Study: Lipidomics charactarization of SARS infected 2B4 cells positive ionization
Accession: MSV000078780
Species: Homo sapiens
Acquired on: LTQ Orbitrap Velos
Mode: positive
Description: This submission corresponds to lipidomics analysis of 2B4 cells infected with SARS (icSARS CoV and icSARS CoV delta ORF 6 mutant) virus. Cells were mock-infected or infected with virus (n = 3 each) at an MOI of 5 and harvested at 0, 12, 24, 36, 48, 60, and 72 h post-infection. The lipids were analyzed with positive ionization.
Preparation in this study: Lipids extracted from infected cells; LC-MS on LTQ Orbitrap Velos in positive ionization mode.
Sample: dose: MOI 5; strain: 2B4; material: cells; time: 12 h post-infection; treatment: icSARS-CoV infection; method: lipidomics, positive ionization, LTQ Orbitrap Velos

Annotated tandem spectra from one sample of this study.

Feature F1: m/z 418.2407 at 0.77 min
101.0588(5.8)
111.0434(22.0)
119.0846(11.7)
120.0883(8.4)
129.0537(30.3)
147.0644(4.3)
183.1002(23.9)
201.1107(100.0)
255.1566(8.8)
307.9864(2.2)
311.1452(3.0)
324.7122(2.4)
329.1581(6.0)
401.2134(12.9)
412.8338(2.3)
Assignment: Composition C20H36NO8+; not identified further.
Assigned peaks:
  401.2134 = C20H33O8+ loss of NH3
  329.1581 = C16H25O7+ loss of C4H11NO
  255.1566 = C14H23O4+
  201.1107 = C10H17O4+
  183.1002 = C10H15O3+
  147.0644 = C6H11O4+
  129.0537 = C6H9O3+
  119.0846 = C9H11+
  111.0434 = C6H7O2+
  101.0588 = C5H9O2+

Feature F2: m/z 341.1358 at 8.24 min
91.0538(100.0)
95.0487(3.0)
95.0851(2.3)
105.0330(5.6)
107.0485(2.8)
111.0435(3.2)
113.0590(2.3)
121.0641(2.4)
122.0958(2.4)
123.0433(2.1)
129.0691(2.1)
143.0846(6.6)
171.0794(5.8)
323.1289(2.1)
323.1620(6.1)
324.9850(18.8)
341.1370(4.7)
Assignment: Composition C20H21O5+; not identified further.
Assigned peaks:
  341.1370 = C20H21O5+ precursor
  171.0794 = C12H11O+
  143.0846 = C11H11+
  105.0330 = C7H5O+
  91.0538 = C7H7+
Structure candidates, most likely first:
  13% c1ccc(C2OCC3OCC4OC(c5ccccc5)OC4C3O2)cc1 as [M+H]+
  11% c1ccc(C2OCC3OC4COC(c5ccccc5)OC4C3O2)cc1 as [M+H]+
  7% OCC1OC(c2ccccc2)OC2C(CO)OC(c3ccccc3)OC12 as [M+H-H2O]+
  6% c1ccc(C2OC3COC(c4ccccc4)OC3C(C3CO3)O2)cc1 as [M+H]+
  5% O=C(OC1COC2C(OCc3ccccc3)COC12)c1ccccc1 as [M+H]+
  58% none of these

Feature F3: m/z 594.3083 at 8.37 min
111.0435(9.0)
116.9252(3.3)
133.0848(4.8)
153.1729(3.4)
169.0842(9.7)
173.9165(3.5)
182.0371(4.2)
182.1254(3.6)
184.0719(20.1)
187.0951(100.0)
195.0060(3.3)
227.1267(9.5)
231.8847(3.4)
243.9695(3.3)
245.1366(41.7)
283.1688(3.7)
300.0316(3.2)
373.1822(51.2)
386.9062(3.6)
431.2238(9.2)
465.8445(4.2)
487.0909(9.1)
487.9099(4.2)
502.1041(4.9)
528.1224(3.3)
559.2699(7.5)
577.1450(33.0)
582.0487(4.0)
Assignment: Ion C27H48NO13+, likely [M+NH4]+ of C27H44O13; structure open.
Assigned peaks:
  559.2699 = C27H43O12+ loss of H2O + NH3
  431.2238 = C21H35O9+
  373.1822 = C18H29O8+
  245.1366 = C12H21O5+
  227.1267 = C12H19O4+
  187.0951 = C9H15O4+
  184.0719 = C9H12O4+•
  169.0842 = C9H13O3+
  133.0848 = C6H13O3+
  111.0435 = C6H7O2+

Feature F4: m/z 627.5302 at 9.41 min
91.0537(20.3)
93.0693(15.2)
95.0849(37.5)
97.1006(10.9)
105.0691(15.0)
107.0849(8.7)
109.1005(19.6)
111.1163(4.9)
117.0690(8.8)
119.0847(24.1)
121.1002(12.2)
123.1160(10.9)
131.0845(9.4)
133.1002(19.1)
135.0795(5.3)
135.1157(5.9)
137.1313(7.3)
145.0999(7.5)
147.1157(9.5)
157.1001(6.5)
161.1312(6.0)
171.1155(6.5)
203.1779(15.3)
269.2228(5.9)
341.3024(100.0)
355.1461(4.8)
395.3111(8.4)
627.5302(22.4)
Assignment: Ion C41H71O4+, likely [M+H-H2O]+ of C41H72O5; structure open.
Assigned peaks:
  627.5302 = C41H71O4+ precursor
  341.3024 = C21H41O3+
  203.1779 = C15H23+
  171.1155 = C13H15+
  161.1312 = C12H17+
  157.1001 = C12H13+
  147.1157 = C11H15+
  145.0999 = C11H13+
  137.1313 = C10H17+
  135.1157 = C10H15+
  135.0795 = C9H11O+
  133.1002 = C10H13+
  131.0845 = C10H11+
  123.1160 = C9H15+
  121.1002 = C9H13+
  119.0847 = C9H11+
  117.0690 = C9H9+
  111.1163 = C8H15+
  109.1005 = C8H13+
  107.0849 = C8H11+
  105.0691 = C8H9+
  97.1006 = C7H13+
  95.0849 = C7H11+
  93.0693 = C7H9+
  91.0537 = C7H7+

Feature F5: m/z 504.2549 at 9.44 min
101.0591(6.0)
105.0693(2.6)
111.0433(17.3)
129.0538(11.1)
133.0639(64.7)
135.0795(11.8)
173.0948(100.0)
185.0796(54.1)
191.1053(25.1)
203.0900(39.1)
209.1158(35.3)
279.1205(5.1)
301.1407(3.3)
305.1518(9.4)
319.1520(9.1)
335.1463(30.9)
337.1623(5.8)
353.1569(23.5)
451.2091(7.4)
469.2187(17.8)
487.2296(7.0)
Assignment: Ion C27H38NO8+, likely [M+NH4]+ of C27H34O8; structure open.
Assigned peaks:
  487.2296 = C27H35O8+ loss of NH3
  469.2187 = C27H33O7+ loss of H2O + NH3
  451.2091 = C27H31O6+ loss of 2 H2O + NH3
  353.1569 = C18H25O7+
  337.1623 = C18H25O6+
  335.1463 = C18H23O6+
  319.1520 = C18H23O5+
  279.1205 = C15H19O5+
  209.1158 = C12H17O3+
  203.0900 = C9H15O5+
  191.1053 = C12H15O2+
  185.0796 = C9H13O4+
  173.0948 = C12H13O+
  135.0795 = C9H11O+
  133.0639 = C9H9O+
  129.0538 = C6H9O3+
  111.0433 = C6H7O2+
  101.0591 = C5H9O2+
Structure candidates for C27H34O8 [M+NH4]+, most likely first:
  18% CC(C)(c1ccc(OCC(O)COC(=O)CCCCC(=O)O)cc1)c1ccc(OCC2CO2)cc1 (in silico)
  82% none of these

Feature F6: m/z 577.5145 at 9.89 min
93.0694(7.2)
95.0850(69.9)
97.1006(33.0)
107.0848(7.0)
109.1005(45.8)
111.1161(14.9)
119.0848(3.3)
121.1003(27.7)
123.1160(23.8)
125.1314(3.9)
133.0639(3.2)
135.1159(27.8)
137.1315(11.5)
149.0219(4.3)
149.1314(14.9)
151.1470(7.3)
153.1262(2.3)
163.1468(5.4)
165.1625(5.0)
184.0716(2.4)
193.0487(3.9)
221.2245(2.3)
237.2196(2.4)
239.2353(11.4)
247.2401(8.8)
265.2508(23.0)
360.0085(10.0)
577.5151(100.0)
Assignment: Composition C37H69O4+; not identified further.
Assigned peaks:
  577.5151 = C37H69O4+ precursor
  265.2508 = C18H33O+
  247.2401 = C18H31+
  239.2353 = C16H31O+
  165.1625 = C12H21+
  163.1468 = C12H19+
  151.1470 = C11H19+
  149.1314 = C11H17+
  137.1315 = C10H17+
  135.1159 = C10H15+
  133.0639 = C9H9O+
  125.1314 = C9H17+
  123.1160 = C9H15+
  121.1003 = C9H13+
  119.0848 = C9H11+
  111.1161 = C8H15+
  109.1005 = C8H13+
  107.0848 = C8H11+
  97.1006 = C7H13+
  95.0850 = C7H11+
  93.0694 = C7H9+

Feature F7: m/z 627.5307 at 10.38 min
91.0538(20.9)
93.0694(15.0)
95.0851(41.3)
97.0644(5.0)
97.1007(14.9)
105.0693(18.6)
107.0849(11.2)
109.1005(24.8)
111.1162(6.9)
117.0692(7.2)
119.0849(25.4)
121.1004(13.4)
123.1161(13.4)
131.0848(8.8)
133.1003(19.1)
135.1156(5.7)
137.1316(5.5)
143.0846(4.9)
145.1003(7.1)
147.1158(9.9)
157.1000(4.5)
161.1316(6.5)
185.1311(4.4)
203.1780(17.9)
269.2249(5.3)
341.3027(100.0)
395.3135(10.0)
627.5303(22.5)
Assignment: Ion C41H71O4+, likely [M+H-H2O]+ of C41H72O5; structure open. Class: Glycerolipids.
Assigned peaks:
  627.5303 = C41H71O4+ precursor
  395.3135 = C24H43O4+
  341.3027 = C21H41O3+
  269.2249 = C20H29+
  203.1780 = C15H23+
  185.1311 = C14H17+
  161.1316 = C12H17+
  157.1000 = C12H13+
  147.1158 = C11H15+
  145.1003 = C11H13+
  143.0846 = C11H11+
  137.1316 = C10H17+
  135.1156 = C10H15+
  133.1003 = C10H13+
  131.0848 = C10H11+
  123.1161 = C9H15+
  121.1004 = C9H13+
  119.0849 = C9H11+
  117.0692 = C9H9+
  111.1162 = C8H15+
  109.1005 = C8H13+
  107.0849 = C8H11+
  105.0693 = C8H9+
  97.1007 = C7H13+
  97.0644 = C6H9O+
  95.0851 = C7H11+
  93.0694 = C7H9+
  91.0538 = C7H7+

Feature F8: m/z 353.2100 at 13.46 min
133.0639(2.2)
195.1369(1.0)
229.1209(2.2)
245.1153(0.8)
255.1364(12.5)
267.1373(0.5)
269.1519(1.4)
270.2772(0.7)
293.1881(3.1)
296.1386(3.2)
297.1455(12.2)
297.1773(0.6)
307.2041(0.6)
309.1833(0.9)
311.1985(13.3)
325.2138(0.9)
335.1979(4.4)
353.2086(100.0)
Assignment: Composition C23H29O3+; not identified further.
Assigned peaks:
  353.2086 = C23H29O3+ precursor
  335.1979 = C23H27O2+ loss of H2O
  325.2138 = C22H29O2+ loss of CO
  311.1985 = C21H27O2+ loss of C2H2O
  309.1833 = C21H25O2+ loss of C2H4O
  307.2041 = C22H27O+ loss of CH2O2
  297.1455 = C19H21O3+ loss of C4H8
  296.1386 = C19H20O3+•
  293.1881 = C21H25O+ loss of C2H4O2
  269.1519 = C18H21O2+ loss of C5H8O
  255.1364 = C17H19O2+ loss of C6H10O
  245.1153 = C15H17O3+
  229.1209 = C15H17O2+
  195.1369 = C12H19O2+
  133.0639 = C9H9O+

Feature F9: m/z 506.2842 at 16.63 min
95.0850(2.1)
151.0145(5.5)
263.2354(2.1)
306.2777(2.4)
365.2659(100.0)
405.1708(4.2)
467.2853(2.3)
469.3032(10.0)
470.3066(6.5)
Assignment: Composition C24H45NO8P+; not identified further.
Assigned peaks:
  365.2659 = C22H37O4+
  151.0145 = C4H8O4P+

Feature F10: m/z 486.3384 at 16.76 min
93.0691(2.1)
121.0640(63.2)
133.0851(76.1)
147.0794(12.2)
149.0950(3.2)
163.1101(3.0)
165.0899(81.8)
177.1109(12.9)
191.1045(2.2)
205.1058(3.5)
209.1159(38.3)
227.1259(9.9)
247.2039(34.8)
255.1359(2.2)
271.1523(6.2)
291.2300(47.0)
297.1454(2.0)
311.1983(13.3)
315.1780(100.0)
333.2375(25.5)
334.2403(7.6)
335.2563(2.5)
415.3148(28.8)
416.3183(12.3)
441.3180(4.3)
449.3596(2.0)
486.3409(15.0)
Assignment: Ion C26H48NO7+, likely [M+NH4]+ of C26H44O7; structure open.
Assigned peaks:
  486.3409 = C26H48NO7+ precursor
  441.3180 = C25H45O6+ loss of CH3NO
  315.1780 = C16H27O6+
  291.2300 = C19H31O2+
  271.1523 = C14H23O5+
  247.2039 = C17H27O+
  227.1259 = C12H19O4+
  209.1159 = C12H17O3+
  165.0899 = C10H13O2+
  147.0794 = C10H11O+
  121.0640 = C8H9O+
Structure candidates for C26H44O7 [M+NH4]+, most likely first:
  26% CCCCCCCCCc1ccc(OCCOCCOCCOCCOCCC(=O)O)cc1
  74% none of these

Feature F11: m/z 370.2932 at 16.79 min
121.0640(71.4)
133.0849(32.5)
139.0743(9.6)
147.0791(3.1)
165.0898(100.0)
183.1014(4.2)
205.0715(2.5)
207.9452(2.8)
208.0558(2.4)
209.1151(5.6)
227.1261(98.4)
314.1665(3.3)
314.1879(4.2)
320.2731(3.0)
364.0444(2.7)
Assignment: Ion C21H40NO4+, likely [M+NH4]+ of C21H36O4; structure open.
Assigned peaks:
  227.1261 = C12H19O4+
  165.0898 = C10H13O2+
  139.0743 = C8H11O2+
  121.0640 = C8H9O+
Structure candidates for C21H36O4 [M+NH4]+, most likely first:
  29% CCCCCCC(C)(C)c1ccc(OCCOCCOCCO)cc1
  71% none of these

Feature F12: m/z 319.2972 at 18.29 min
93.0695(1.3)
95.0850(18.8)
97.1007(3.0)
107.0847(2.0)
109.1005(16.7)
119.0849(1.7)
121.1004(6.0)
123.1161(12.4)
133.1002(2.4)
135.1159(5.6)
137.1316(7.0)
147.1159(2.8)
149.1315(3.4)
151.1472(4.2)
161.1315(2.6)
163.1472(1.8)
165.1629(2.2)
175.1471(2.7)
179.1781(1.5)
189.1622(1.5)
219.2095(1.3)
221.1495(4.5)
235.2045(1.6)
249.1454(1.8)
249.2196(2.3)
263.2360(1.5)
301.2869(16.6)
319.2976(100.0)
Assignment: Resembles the [M+H-H2O]+ spectrum of FA 18:2 (m/z 263.2369); the precursor differs by +C4H8. 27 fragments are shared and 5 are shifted. Ion formula C22H39O+. Probably C4H8 more (longer chain); the site is not known. The formula is firmer than the structure.
Assigned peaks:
  319.2976 = C22H39O+ precursor
  301.2869 = C22H37+ loss of H2O
  263.2360 = C18H31O+ loss of C4H8
  235.2045 = C16H27O+ loss of C6H12
  219.2095 = C16H27+
  189.1622 = C14H21+
  179.1781 = C13H23+
  175.1471 = C13H19+
  165.1629 = C12H21+
  163.1472 = C12H19+
  161.1315 = C12H17+
  151.1472 = C11H19+
  149.1315 = C11H17+
  147.1159 = C11H15+
  137.1316 = C10H17+
  135.1159 = C10H15+
  133.1002 = C10H13+
  123.1161 = C9H15+
  121.1004 = C9H13+
  119.0849 = C9H11+
  109.1005 = C8H13+
  107.0847 = C8H11+
  97.1007 = C7H13+
  95.0850 = C7H11+
  93.0695 = C7H9+

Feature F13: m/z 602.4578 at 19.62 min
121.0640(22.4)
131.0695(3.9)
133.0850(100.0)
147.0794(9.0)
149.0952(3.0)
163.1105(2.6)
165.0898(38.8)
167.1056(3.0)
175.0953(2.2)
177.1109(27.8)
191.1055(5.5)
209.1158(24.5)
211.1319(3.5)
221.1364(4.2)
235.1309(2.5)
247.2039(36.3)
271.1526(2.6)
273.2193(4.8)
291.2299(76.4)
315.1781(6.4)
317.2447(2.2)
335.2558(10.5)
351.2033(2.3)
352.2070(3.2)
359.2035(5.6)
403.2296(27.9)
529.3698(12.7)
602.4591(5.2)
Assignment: Ion C33H64NO8+, likely [M+NH4]+ of C33H60O8; structure open.
Assigned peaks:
  602.4591 = C33H64NO8+ precursor
  529.3698 = C29H53O8+ loss of C4H11N
  403.2296 = C20H35O8+
  359.2035 = C18H31O7+
  315.1781 = C16H27O6+
  291.2299 = C19H31O2+
  273.2193 = C19H29O+
  247.2039 = C17H27O+
  209.1158 = C12H17O3+
  191.1055 = C12H15O2+
  165.0898 = C10H13O2+
  147.0794 = C10H11O+
  121.0640 = C8H9O+

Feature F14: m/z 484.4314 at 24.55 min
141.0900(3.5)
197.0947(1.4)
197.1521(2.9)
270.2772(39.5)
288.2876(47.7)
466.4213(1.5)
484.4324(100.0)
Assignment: Best ion formula, uncertain: C29H58NO4+.
Assigned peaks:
  484.4324 = C29H58NO4+ precursor
  288.2876 = C17H38NO2+
  270.2772 = C17H36NO+
  197.1521 = C12H21O2+
  141.0900 = C8H13O2+

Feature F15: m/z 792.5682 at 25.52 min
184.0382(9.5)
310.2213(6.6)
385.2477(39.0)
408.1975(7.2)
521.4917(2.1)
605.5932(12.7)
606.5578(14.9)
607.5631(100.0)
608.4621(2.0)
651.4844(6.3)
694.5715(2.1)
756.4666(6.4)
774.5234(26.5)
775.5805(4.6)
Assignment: Lipid: PS 36:0 (C42H82NO10P, [M+H]+). Only the total of carbons and double bonds is known.
Assigned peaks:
  607.5631 = C39H75O4+
  385.2477 = C21H38O4P+
  310.2213 = C14H32NO6+
  184.0382 = C11H6NO2+

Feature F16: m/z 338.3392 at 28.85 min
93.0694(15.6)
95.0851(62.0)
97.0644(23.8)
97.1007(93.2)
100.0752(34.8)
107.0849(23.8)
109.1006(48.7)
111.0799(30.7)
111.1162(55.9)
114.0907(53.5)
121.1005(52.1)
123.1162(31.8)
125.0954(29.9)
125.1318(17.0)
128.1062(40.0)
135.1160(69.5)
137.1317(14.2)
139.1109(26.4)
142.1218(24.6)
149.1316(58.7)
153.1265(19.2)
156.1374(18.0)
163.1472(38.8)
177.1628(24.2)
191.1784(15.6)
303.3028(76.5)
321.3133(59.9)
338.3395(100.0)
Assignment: Ion C22H44NO+, likely [M+H]+ of C22H43NO; structure open. Class: Fatty Acyls.
Assigned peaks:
  338.3395 = C22H44NO+ precursor
  321.3133 = C22H41O+ loss of NH3
  303.3028 = C22H39+ loss of H2O + NH3
  177.1628 = C13H21+
  163.1472 = C12H19+
  156.1374 = C9H18NO+
  153.1265 = C10H17O+
  149.1316 = C11H17+
  142.1218 = C8H16NO+
  139.1109 = C9H15O+
  137.1317 = C10H17+
  135.1160 = C10H15+
  128.1062 = C7H14NO+
  125.1318 = C9H17+
  125.0954 = C8H13O+
  123.1162 = C9H15+
  121.1005 = C9H13+
  114.0907 = C6H12NO+
  111.1162 = C8H15+
  111.0799 = C7H11O+
  109.1006 = C8H13+
  107.0849 = C8H11+
  100.0752 = C5H10NO+
  97.1007 = C7H13+
  97.0644 = C6H9O+
  95.0851 = C7H11+
  93.0694 = C7H9+

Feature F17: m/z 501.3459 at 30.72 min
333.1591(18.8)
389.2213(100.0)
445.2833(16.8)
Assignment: Ion C31H50O3P+, likely [M+H]+ of C31H49O3P; structure open.
Assigned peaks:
  445.2833 = C27H42O3P+ loss of C4H8
  389.2213 = C23H34O3P+
  333.1591 = C19H26O3P+

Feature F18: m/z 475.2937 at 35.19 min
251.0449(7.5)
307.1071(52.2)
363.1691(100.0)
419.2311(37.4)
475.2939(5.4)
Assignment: Ion C28H44O4P+, likely [M+H]+ of C28H43O4P; structure open.
Assigned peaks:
  475.2939 = C28H44O4P+ precursor
  419.2311 = C24H36O4P+ loss of C4H8
  363.1691 = C20H28O4P+
  307.1071 = C16H20O4P+
  251.0449 = C12H12O4P+
Structure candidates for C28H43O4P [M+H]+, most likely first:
  36% bis(2,4-ditert-butylphenyl) hydrogen phosphate, CC(C)(C)c1ccc(OP(=O)(O)Oc2ccc(C(C)(C)C)cc2C(C)(C)C)c(C(C)(C)C)c1
  64% none of these

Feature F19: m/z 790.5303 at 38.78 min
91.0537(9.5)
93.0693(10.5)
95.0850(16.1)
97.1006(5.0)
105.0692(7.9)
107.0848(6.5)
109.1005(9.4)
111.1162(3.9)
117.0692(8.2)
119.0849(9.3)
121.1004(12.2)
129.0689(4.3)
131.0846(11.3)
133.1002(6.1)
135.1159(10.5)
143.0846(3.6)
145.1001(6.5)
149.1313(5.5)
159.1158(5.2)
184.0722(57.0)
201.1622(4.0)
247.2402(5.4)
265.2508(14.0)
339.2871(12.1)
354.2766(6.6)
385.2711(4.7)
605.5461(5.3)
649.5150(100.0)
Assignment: Composition C45H77NO8P+; not identified further.
Assigned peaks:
  649.5150 = C43H69O4+
  605.5461 = C39H73O4+
  385.2711 = C25H37O3+
  354.2766 = C24H36NO+
  339.2871 = C21H39O3+
  265.2508 = C18H33O+
  247.2402 = C18H31+
  184.0722 = C5H15NO4P+
  159.1158 = C12H15+
  149.1313 = C11H17+
  145.1001 = C11H13+
  135.1159 = C10H15+
  133.1002 = C10H13+
  131.0846 = C10H11+
  129.0689 = C10H9+
  121.1004 = C9H13+
  119.0849 = C9H11+
  117.0692 = C9H9+
  109.1005 = C8H13+
  107.0848 = C8H11+
  105.0692 = C8H9+
  97.1006 = C7H13+
  95.0850 = C7H11+
  93.0693 = C7H9+
  91.0537 = C7H7+

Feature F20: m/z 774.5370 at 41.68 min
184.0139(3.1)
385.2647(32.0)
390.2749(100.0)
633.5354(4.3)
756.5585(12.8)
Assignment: Composition C45H77NO7P+; not identified further. Class: Glycerophospholipids.
Assigned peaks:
  390.2749 = C20H41NO4P+
